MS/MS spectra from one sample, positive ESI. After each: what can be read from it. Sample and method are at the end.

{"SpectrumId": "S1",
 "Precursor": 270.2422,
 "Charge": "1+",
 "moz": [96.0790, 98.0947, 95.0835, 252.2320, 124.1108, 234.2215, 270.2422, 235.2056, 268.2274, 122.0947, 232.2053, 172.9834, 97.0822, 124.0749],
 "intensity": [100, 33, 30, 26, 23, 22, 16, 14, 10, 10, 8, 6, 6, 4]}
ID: C16H32NO2+; most likely C16H31NO2 as [M+H]+. No structure assigned. It comes off at 422 s.
Assigned peaks: 95.0835 C7H11+; 96.0790 C6H10N+; 98.0947 C6H12N+; 122.0947 C8H12N+; 124.0749 C7H10NO+; 124.1108 C8H14N+; 234.2215 C16H28N+ (2 H2O lost); 235.2056 C16H27O+ (H2O + NH3 lost); 252.2320 C16H30NO+ (H2O lost); 270.2422 C16H32NO2+ (precursor)
Chance of each structure for C16H31NO2 [M+H]+: CCCCCCCC1CC(O)CC2(CCCCN2)O1 (in silico) (0.10); other (0.90)

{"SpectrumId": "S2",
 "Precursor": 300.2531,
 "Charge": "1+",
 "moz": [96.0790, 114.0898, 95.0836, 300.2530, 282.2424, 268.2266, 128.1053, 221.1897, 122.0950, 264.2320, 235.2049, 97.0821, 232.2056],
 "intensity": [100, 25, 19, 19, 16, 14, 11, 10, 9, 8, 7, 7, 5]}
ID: C17H34NO3+; most likely C17H33NO3 as [M+H]+. No structure assigned. It comes off at 397 s.
Assigned peaks: 95.0836 C7H11+; 96.0790 C6H10N+; 114.0898 C6H12NO+; 122.0950 C8H12N+; 128.1053 C7H14NO+; 221.1897 C15H25O+ (C2H9NO2 lost); 232.2056 C16H26N+ (CH8O3 lost); 235.2049 C16H27O+ (CH7NO2 lost); 264.2320 C17H30NO+ (2 H2O lost); 268.2266 C16H30NO2+ (CH4O lost); 282.2424 C17H32NO2+ (H2O lost); 300.2530 C17H34NO3+ (precursor)

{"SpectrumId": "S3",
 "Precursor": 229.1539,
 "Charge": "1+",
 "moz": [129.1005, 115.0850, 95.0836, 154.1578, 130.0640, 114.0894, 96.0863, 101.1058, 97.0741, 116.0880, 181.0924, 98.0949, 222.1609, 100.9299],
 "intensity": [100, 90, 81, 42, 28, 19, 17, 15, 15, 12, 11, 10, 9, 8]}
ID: The ion is C11H21N2O3+. It comes off at 333 s.
Assigned peaks: 95.0836 C7H11+; 97.0741 C5H9N2+; 98.0949 C6H12N+; 101.1058 C5H13N2+; 114.0894 C6H12NO+; 115.0850 C5H11N2O+; 129.1005 C6H13N2O+; 130.0640 C9H8N+ (C2H13NO3 lost); 154.1578 C10H20N+ (CHNO3 lost)

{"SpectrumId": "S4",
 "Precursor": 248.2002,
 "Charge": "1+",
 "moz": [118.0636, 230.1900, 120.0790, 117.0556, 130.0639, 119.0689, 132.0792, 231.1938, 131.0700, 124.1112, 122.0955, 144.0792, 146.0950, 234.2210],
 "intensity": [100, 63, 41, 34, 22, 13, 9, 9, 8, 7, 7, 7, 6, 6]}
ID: The ion is C16H26NO+. It comes off at 425 s.
Assigned peaks: 118.0636 C8H8N+; 120.0790 C8H10N+; 122.0955 C8H12N+; 124.1112 C8H14N+; 130.0639 C9H8N+; 132.0792 C9H10N+; 146.0950 C10H12N+; 230.1900 C16H24N+ (H2O lost)

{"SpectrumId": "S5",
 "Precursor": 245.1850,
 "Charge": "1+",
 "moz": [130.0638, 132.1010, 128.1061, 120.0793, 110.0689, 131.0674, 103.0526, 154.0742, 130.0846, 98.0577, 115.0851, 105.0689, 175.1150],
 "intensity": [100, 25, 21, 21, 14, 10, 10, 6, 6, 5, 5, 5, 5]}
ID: C12H25N2O3+; most likely C12H24N2O3 as [M+H]+. No structure assigned. It comes off at 227 s.
Assigned peaks: 98.0577 C5H8NO+; 103.0526 C8H7+; 105.0689 C8H9+; 115.0851 C5H11N2O+; 120.0793 C8H10N+; 128.1061 C7H14NO+; 130.0638 C9H8N+; 130.0846 C6H12NO2+; 132.1010 C6H14NO2+

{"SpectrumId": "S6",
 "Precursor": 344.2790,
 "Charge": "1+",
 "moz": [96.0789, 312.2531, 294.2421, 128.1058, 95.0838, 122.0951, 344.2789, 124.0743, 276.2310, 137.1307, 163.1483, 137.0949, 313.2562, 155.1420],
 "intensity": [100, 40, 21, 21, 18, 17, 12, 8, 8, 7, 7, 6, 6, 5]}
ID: The ion is C19H38NO4+. It comes off at 414 s.
Assigned peaks: 95.0838 C7H11+; 96.0789 C6H10N+; 122.0951 C8H12N+; 124.0743 C7H10NO+; 128.1058 C7H14NO+; 137.0949 C9H13O+; 137.1307 C10H17+; 155.1420 C10H19O+; 163.1483 C12H19+; 276.2310 C18H30NO+ (CH8O3 lost); 294.2421 C18H32NO2+ (CH6O2 lost); 312.2531 C18H34NO3+ (CH4O lost); 344.2789 C19H38NO4+ (precursor)

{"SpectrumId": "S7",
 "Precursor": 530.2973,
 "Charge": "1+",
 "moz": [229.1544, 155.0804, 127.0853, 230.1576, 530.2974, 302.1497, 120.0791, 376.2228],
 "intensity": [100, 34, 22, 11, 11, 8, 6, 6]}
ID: C27H40N5O6+; most likely C27H39N5O6 as [M+H]+. No structure assigned. It comes off at 328 s.
Assigned peaks: 120.0791 C8H10N+; 127.0853 C6H11N2O+; 155.0804 C7H11N2O2+; 302.1497 C16H20N3O3+; 530.2974 C27H40N5O6+ (precursor)
Chance of each structure for C27H39N5O6 [M+H]+: CCC(C)C(NC(=O)C1CCCN1C(=O)C(Cc1ccccc1)NC(=O)C1CCCN1C(=O)CN)C(=O)O (0.49); CC(C)CC(NC(=O)C1CCCN1C(=O)C(Cc1ccccc1)NC(=O)C1CCCN1C(=O)CN)C(=O)O (0.21); other (0.30)

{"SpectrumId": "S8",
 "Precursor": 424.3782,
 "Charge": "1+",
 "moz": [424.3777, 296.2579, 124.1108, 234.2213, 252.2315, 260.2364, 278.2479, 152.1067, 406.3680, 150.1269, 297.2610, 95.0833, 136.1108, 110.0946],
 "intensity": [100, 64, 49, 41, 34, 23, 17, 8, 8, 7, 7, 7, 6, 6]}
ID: The ion is C26H50NO3+. It comes off at 600 s.
Assigned peaks: 95.0833 C7H11+; 110.0946 C7H12N+; 124.1108 C8H14N+; 136.1108 C9H14N+; 150.1269 C10H16N+; 152.1067 C9H14NO+; 234.2213 C16H28N+; 252.2315 C16H30NO+; 278.2479 C18H32NO+; 296.2579 C18H34NO2+; 406.3680 C26H48NO2+ (H2O lost); 424.3777 C26H50NO3+ (precursor)

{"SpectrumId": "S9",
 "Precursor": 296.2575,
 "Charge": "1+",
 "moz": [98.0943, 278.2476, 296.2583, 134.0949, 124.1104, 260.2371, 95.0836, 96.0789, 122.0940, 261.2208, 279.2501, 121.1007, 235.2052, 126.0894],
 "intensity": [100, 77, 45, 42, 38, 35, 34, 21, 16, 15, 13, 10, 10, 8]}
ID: The ion is C18H34NO2+. It comes off at 484 s.
Assigned peaks: 95.0836 C7H11+; 96.0789 C6H10N+; 98.0943 C6H12N+; 121.1007 C9H13+; 122.0940 C8H12N+; 124.1104 C8H14N+; 126.0894 C7H12NO+; 134.0949 C9H12N+; 235.2052 C16H27O+ (C2H7NO lost); 260.2371 C18H30N+ (2 H2O lost); 261.2208 C18H29O+ (H2O + NH3 lost); 278.2476 C18H32NO+ (H2O lost); 296.2583 C18H34NO2+ (precursor)

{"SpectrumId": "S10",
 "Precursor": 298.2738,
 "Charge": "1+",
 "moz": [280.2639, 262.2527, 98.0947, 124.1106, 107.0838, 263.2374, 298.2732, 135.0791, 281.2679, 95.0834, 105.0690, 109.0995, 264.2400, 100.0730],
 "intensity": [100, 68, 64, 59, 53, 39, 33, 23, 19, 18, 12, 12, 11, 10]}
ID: C18H36NO2+; most likely C18H35NO2 as [M+H]+. No structure assigned. It comes off at 526 s.
Assigned peaks: 95.0834 C7H11+; 98.0947 C6H12N+; 100.0730 C5H10NO+; 105.0690 C8H9+; 107.0838 C8H11+; 109.0995 C8H13+; 124.1106 C8H14N+; 135.0791 C9H11O+; 262.2527 C18H32N+ (2 H2O lost); 263.2374 C18H31O+ (H2O + NH3 lost); 280.2639 C18H34NO+ (H2O lost); 298.2732 C18H36NO2+ (precursor)
Chance of each structure for C18H35NO2 [M+H]+: Streptoaminal-9n, CCCCCCCCCC1CC(O)CC2(CCCCN2)O1 (0.06); Streptoaminal-9i, CC(C)CCCCCCC1CC(O)CC2(CCCCN2)O1 (0.05); other (0.89)

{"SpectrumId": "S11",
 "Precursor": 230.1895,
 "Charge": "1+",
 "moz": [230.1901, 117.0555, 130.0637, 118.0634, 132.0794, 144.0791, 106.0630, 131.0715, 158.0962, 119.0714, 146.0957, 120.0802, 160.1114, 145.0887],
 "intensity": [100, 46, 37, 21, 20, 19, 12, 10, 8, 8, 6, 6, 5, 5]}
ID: The ion is C16H24N+. It comes off at 382 s.
Assigned peaks: 106.0630 C7H8N+; 118.0634 C8H8N+; 120.0802 C8H10N+; 130.0637 C9H8N+; 132.0794 C9H10N+ (C7H14 lost); 144.0791 C10H10N+ (C6H14 lost); 146.0957 C10H12N+ (C6H12 lost); 158.0962 C11H12N+ (C5H12 lost); 160.1114 C11H14N+ (C5H10 lost); 230.1901 C16H24N+ (precursor)

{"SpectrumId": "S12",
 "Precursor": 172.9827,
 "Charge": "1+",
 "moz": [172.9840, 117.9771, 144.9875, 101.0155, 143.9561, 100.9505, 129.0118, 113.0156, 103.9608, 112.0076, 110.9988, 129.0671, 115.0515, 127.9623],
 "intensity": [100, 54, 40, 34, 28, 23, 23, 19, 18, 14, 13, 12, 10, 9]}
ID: Tentative composition C5H5N2OS2+. It comes off at 418 s.
Assigned peaks: 100.9505 C3HS2+ (C2H4N2O lost); 101.0155 C3H5N2S+ (C2OS lost); 103.9608 C2H2NS2+ (C3H3NO lost); 110.9988 C4H3N2S+ (CH2OS lost); 113.0156 C4H5N2S+ (COS lost); 117.9771 C3H4NS2+ (C2HNO lost); 127.9623 C4H2NS2+ (CH3NO lost); 129.0118 C4H5N2OS+ (CS lost); 143.9561 C4H2NOS2+ (CH3N lost); 144.9875 C4H5N2S2+ (CO lost); 172.9840 C5H5N2OS2+ (precursor)

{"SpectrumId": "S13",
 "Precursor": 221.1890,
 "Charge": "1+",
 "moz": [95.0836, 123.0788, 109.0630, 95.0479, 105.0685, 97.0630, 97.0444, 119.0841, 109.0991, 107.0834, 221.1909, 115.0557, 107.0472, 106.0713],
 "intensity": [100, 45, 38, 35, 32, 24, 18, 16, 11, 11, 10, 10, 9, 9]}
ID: The ion is C15H25O+. It comes off at 434 s.
Assigned peaks: 95.0479 C6H7O+; 95.0836 C7H11+; 97.0630 C6H9O+; 105.0685 C8H9+; 107.0472 C7H7O+; 107.0834 C8H11+; 109.0630 C7H9O+; 109.0991 C8H13+; 119.0841 C9H11+; 123.0788 C8H11O+ (C7H14 lost)

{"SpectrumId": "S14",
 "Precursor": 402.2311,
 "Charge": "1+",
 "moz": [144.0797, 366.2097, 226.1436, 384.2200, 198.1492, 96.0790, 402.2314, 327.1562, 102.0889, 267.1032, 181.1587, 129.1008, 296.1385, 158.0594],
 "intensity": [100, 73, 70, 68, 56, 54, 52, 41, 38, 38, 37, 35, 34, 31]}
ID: Best formula C23H29F2N3O as [M+H]+; not identified further. It comes off at 471 s.
Assigned peaks: 96.0790 C6H10N+; 102.0889 C5H12NO+; 129.1008 C6H13N2O+; 158.0594 C10H8NO+; 181.1587 C12H21O+; 296.1385 C19H19FNO+; 327.1562 C21H21F2O+ (C2H9N3 lost); 384.2200 C23H28F2N3+ (H2O lost); 402.2314 C23H30F2N3O+ (precursor)

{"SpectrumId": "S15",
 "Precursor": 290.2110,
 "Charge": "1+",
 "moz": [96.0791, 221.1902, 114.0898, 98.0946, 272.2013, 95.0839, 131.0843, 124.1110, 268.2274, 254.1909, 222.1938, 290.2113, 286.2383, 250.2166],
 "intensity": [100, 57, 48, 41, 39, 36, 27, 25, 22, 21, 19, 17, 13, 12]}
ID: C18H28NO2+; most likely C18H27NO2 as [M+H]+. No structure assigned. It comes off at 380 s.
Assigned peaks: 95.0839 C7H11+; 96.0791 C6H10N+; 98.0946 C6H12N+; 114.0898 C6H12NO+; 124.1110 C8H14N+; 131.0843 C10H11+; 221.1902 C15H25O+ (C3H3NO lost); 272.2013 C18H26NO+ (H2O lost); 290.2113 C18H28NO2+ (precursor)

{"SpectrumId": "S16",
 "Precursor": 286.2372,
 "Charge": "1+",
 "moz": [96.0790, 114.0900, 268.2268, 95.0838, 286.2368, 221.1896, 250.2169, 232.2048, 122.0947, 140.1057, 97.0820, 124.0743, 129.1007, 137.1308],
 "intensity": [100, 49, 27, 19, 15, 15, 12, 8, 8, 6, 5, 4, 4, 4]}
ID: C16H32NO3+; most likely C16H31NO3 as [M+H]+. No structure assigned. It comes off at 370 s.
Assigned peaks: 95.0838 C7H11+; 96.0790 C6H10N+; 114.0900 C6H12NO+; 122.0947 C8H12N+; 124.0743 C7H10NO+; 137.1308 C10H17+; 140.1057 C8H14NO+; 221.1896 C15H25O+ (CH7NO2 lost); 232.2048 C16H26N+ (3 H2O lost); 250.2169 C16H28NO+ (2 H2O lost); 268.2268 C16H30NO2+ (H2O lost); 286.2368 C16H32NO3+ (precursor)

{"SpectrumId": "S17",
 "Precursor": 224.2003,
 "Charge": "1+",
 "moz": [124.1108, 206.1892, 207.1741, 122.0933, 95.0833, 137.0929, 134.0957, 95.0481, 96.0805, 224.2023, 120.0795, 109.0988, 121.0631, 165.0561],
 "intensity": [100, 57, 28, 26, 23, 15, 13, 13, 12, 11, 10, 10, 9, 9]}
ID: The ion is C14H26NO+. It comes off at 356 s.
Assigned peaks: 95.0481 C6H7O+; 95.0833 C7H11+; 96.0805 C6H10N+; 109.0988 C8H13+; 120.0795 C8H10N+; 121.0631 C8H9O+; 124.1108 C8H14N+; 206.1892 C14H24N+ (H2O lost); 207.1741 C14H23O+ (NH3 lost)

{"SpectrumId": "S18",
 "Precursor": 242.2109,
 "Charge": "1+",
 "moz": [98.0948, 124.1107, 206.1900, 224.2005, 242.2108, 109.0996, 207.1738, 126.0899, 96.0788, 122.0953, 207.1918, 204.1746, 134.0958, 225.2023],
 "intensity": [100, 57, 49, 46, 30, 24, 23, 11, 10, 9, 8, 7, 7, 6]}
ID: C14H28NO2+; most likely C14H27NO2 as [M+H]+. No structure assigned. It comes off at 355 s.
Assigned peaks: 96.0788 C6H10N+; 98.0948 C6H12N+; 109.0996 C8H13+; 122.0953 C8H12N+; 124.1107 C8H14N+; 126.0899 C7H12NO+; 206.1900 C14H24N+ (2 H2O lost); 207.1738 C14H23O+ (H2O + NH3 lost); 224.2005 C14H26NO+ (H2O lost); 242.2108 C14H28NO2+ (precursor)

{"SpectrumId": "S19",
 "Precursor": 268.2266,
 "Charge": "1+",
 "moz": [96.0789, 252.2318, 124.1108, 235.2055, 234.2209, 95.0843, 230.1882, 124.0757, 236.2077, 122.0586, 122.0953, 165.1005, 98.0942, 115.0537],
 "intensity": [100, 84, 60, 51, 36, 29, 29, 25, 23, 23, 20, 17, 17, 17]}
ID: The ion is C16H30NO2+. It comes off at 579 s.
Assigned peaks: 95.0843 C7H11+; 96.0789 C6H10N+; 98.0942 C6H12N+; 115.0537 C9H7+; 122.0586 C7H8NO+; 122.0953 C8H12N+; 124.0757 C7H10NO+; 124.1108 C8H14N+

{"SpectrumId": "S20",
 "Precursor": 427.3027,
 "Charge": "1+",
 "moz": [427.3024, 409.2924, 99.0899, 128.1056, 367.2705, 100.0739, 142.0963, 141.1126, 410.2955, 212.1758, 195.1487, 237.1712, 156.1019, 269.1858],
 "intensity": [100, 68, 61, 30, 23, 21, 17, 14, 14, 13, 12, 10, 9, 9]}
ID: Level 3: C20H38N6O4 | [M+H]+ | leupeptin or isomer | CC(=O)NC(CC(C)C)C(=O)NC(CC(C)C)C(=O)NC(C=O)CCCN=C(N)N. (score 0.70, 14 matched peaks). It comes off at 287 s.
Assigned peaks: 99.0899 C5H11N2+; 100.0739 C5H10NO+; 128.1056 C7H14NO+; 141.1126 C6H13N4+; 142.0963 C6H12N3O+; 156.1019 C8H14NO2+; 195.1487 C11H19N2O+; 237.1712 C12H21N4O+; 367.2705 C19H35N4O3+ (CH4N2O lost); 409.2924 C20H37N6O3+ (H2O lost); 427.3024 C20H39N6O4+ (precursor)

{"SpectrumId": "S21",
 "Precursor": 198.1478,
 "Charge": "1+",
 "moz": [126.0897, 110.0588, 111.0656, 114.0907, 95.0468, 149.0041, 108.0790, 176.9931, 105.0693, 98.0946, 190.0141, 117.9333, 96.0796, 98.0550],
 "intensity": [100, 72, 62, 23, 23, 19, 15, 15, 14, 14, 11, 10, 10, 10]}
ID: The ion is C11H20NO2+. It comes off at 555 s.
Assigned peaks: 95.0468 C6H7O+; 96.0796 C6H10N+; 98.0946 C6H12N+; 105.0693 C8H9+ (C3H11NO2 lost); 108.0790 C7H10N+ (C4H10O2 lost); 110.0588 C6H8NO+ (C5H12O lost); 114.0907 C6H12NO+ (C5H8O lost); 126.0897 C7H12NO+ (C4H8O lost)
Chance of each structure for C11H19NO2 [M+H]+: 1-(1-hydroxy-2-methylpropyl)-2,2-dimethylpyridin-4-ol, CC(C)C(O)N1C=CC(O)=CC1(C)C (0.08); CCCC1OCC2(CN3CCC2C3)O1 (0.03); other (0.89)

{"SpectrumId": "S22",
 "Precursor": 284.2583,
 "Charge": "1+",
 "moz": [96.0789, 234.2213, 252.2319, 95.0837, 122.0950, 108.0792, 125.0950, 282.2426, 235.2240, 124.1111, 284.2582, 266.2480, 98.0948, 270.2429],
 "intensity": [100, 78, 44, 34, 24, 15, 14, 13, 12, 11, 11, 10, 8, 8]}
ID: C17H34NO2+; most likely C17H33NO2 as [M+H]+. No structure assigned. It comes off at 427 s.
Assigned peaks: 95.0837 C7H11+; 96.0789 C6H10N+; 98.0948 C6H12N+; 108.0792 C7H10N+; 122.0950 C8H12N+; 124.1111 C8H14N+; 125.0950 C8H13O+; 234.2213 C16H28N+ (CH6O2 lost); 252.2319 C16H30NO+ (CH4O lost); 266.2480 C17H32NO+ (H2O lost); 270.2429 C16H32NO2+ (CH2 lost); 284.2582 C17H34NO2+ (precursor)

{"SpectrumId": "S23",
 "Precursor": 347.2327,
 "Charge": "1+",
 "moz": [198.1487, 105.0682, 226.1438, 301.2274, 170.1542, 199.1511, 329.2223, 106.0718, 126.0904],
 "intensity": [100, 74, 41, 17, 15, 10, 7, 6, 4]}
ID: C20H30N2O3, [M+H]+: Nevaltophin A or an isomer (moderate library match). CCC(C)C(=O)C(=O)N(C)C(C(=O)NCCc1ccccc1)C(C)C. It comes off at 512 s.
Assigned peaks: 105.0682 C8H9+; 126.0904 C7H12NO+; 170.1542 C10H20NO+; 198.1487 C11H20NO2+

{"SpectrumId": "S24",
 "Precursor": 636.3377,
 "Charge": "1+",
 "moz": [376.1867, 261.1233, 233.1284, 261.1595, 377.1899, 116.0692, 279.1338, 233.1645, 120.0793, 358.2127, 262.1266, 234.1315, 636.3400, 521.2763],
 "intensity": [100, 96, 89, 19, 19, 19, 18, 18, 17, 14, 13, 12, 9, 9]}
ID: C34H46N5O7+; most likely C34H45N5O7 as [M+H]+. No structure assigned. It comes off at 319 s.
Assigned peaks: 116.0692 C5H10NO2+; 120.0793 C8H10N+; 233.1645 C14H21N2O+; 521.2763 C29H37N4O5+; 636.3400 C34H46N5O7+ (precursor)
Chance of each structure for C34H45N5O7 [M+H]+: CCC(C)C(NC(=O)C(N)Cc1ccccc1)C(=O)N1CCCC1C(=O)NC(Cc1ccc(O)cc1)C(=O)N1CCCC1C(=O)O (in silico) (0.07); CC(C)CC(NC(=O)C(N)Cc1ccccc1)C(=O)N1CCCC1C(=O)NC(Cc1ccc(O)cc1)C(=O)N1CCCC1C(=O)O (in silico) (0.05); other (0.88)

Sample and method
Sample origin: Xenorhabdus
Mass spectrometer: impact
Preparation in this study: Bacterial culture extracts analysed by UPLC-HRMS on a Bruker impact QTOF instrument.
Title: Xenorhabdus Photorhabdus GoetheUni
